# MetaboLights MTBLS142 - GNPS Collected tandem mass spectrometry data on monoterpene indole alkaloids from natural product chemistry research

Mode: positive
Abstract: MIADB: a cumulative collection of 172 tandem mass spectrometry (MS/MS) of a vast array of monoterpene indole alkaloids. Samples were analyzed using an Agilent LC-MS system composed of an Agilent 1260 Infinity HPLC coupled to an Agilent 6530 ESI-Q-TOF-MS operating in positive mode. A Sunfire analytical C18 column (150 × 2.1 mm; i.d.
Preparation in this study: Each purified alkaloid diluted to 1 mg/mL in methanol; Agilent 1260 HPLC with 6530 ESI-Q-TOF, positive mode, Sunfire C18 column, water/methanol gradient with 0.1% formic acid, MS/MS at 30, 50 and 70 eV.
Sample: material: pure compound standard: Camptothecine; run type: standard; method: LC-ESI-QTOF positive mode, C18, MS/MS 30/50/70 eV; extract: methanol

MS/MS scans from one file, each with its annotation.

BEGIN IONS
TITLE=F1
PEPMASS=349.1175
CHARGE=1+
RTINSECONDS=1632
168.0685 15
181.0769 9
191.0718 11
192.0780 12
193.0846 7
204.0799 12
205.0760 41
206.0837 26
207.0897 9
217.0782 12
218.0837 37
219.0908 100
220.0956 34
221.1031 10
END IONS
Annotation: [M+H]+, C20H16N2O4, CCC1(O)C(=O)OCc2c1cc1n(c2=O)Cc2cc3ccccc3nc2-1, Camptothecin [level 2].
Fragment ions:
m/z 181.0769 C12H9N2+ (loss of C8H8O4)
m/z 191.0718 C11H11O3+ (loss of C9H6N2O)
m/z 204.0799 C15H10N+ (loss of C5H7NO4)
m/z 205.0760 C14H9N2+ (loss of C6H8O4)
m/z 219.0908 C15H11N2+ (loss of C5H6O4)

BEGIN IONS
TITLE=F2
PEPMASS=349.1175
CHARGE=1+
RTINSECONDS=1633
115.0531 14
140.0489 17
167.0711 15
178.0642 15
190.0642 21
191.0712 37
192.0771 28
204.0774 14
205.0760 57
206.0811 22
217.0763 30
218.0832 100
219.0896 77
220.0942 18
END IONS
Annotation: C20H16N2O4, seen as [M+H]+. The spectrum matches Camptothecin, CCC1(O)C(=O)OCc2c1cc1n(c2=O)Cc2cc3ccccc3nc2-1 (MSI level 2). Stereochemistry is not determined.
Fragment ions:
m/z 115.0531 C9H7+
m/z 140.0489 C10H6N+
m/z 167.0711 C9H11O3+ (loss of C11H6N2O)
m/z 178.0642 C13H8N+ (loss of C7H9NO4)
m/z 190.0642 C14H8N+ (loss of C6H9NO4)
m/z 191.0712 C11H11O3+ (loss of C9H6N2O)
m/z 205.0760 C14H9N2+ (loss of C6H8O4)
m/z 217.0763 C15H9N2+ (loss of C5H8O4)
